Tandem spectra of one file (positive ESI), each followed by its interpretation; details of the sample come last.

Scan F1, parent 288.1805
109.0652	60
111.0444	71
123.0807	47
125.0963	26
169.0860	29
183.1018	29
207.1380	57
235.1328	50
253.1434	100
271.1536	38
Ion C14H26NO5+, likely [M+NH4]+ of C14H22O5; structure open. Retention time: 5.4 min.

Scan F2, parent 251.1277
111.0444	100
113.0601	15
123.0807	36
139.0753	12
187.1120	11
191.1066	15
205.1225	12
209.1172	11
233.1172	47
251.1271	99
No annotation. Retention time: 5.6 min.

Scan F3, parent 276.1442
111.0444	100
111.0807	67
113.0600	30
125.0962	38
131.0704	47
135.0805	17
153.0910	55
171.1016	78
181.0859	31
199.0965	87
Ion C12H22NO6+, likely [M+NH4]+ of C12H18O6; structure open. Retention time: 5.3 min.

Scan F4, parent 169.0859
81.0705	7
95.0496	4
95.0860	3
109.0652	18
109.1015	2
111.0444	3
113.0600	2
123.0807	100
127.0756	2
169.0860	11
Ion formula C9H13O3+; adduct and structure open. Retention time: 5.4 min.

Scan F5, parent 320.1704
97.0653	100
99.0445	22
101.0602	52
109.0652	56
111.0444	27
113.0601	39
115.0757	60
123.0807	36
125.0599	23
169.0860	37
Ion C14H26NO7+, likely [M+NH4]+ of C14H22O7; structure open. Retention time: 5.3 min.

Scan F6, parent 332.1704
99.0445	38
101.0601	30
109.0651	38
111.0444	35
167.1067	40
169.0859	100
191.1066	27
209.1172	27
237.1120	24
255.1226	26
Ion C15H26NO7+, likely [M+NH4]+ of C15H22O7; structure open. Retention time: 5.4 min.

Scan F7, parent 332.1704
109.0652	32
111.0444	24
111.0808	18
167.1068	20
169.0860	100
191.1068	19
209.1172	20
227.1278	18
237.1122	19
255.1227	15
Ion C15H26NO7+, likely [M+NH4]+ of C15H22O7; structure open. Retention time: 5.3 min.

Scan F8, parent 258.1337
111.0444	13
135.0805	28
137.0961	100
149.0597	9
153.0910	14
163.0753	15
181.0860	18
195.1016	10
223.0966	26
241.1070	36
Ion C12H20NO5+, likely [M+NH4]+ of C12H16O5; structure open. Retention time: 5.4 min.

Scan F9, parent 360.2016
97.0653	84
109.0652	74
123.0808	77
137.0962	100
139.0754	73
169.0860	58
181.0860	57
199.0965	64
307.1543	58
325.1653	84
Ion C17H30NO7+, likely [M+NH4]+ of C17H26O7; structure open. Retention time: 5.4 min.

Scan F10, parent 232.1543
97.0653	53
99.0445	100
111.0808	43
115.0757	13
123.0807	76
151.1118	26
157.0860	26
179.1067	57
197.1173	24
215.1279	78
Ion C11H22NO4+, likely [M+NH4]+ of C11H18O4; structure open. Retention time: 5.5 min.

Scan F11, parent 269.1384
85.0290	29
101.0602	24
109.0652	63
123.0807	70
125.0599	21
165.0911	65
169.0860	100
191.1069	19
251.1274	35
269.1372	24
Ion formula C14H21O5+; adduct and structure open. Retention time: 5.4 min.

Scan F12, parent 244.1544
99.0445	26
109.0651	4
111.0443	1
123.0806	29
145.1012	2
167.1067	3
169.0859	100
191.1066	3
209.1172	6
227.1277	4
Ion C12H22NO4+, likely [M+NH4]+ of C12H18O4; structure open. Retention time: 5.4 min.

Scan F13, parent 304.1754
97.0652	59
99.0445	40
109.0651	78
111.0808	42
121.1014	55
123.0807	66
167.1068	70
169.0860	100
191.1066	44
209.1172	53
Ion C14H26NO6+, likely [M+NH4]+ of C14H22O6; structure open. Retention time: 5.5 min.

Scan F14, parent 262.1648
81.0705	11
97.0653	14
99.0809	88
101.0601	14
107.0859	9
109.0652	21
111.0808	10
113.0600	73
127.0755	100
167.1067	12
Ion C12H24NO5+, likely [M+NH4]+ of C12H20O5; structure open. Retention time: 5.6 min.

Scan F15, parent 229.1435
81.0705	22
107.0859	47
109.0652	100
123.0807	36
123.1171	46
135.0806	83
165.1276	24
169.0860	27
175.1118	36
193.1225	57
Ion formula C12H21O4+; adduct and structure open. Retention time: 5.3 min.

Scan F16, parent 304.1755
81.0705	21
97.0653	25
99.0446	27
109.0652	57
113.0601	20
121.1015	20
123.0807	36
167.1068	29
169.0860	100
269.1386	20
Ion C14H26NO6+, likely [M+NH4]+ of C14H22O6; structure open. Retention time: 5.4 min.

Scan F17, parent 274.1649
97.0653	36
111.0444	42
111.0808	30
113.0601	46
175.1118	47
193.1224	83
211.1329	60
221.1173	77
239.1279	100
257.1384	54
Ion C13H24NO5+, likely [M+NH4]+ of C13H20O5; structure open. Retention time: 5.4 min.
Structure candidates for C13H20O5 [M+NH4]+, most likely first: CC1CC(C)(C2OC(=O)C(C)C(O)C2C)OC1=O (37%); CC(=O)C1(C)CC2(O)CC(C)(C(C)=O)OC2(C)O1 (8%); other (55%)

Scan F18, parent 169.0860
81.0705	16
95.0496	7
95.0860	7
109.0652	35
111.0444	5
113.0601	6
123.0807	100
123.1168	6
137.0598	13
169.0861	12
Ion formula C9H13O3+; adduct and structure open. Retention time: 5.3 min.

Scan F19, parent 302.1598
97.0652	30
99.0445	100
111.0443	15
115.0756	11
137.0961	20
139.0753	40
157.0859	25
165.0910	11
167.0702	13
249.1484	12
Ion C14H24NO6+, likely [M+NH4]+ of C14H20O6; structure open. Retention time: 5.6 min.

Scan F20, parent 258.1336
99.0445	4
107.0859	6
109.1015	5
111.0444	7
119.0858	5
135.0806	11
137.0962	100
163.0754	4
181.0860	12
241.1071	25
Ion C12H20NO5+, likely [M+NH4]+ of C12H16O5; structure open. Retention time: 5.5 min.

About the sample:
Source given for the study: environmental samples
Instrument: Q Exactive
Study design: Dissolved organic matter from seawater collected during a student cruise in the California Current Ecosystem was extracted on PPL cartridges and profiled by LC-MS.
Extract: solid-phase extraction, PPL cartridge
Material: seawater dissolved organic matter
Setting: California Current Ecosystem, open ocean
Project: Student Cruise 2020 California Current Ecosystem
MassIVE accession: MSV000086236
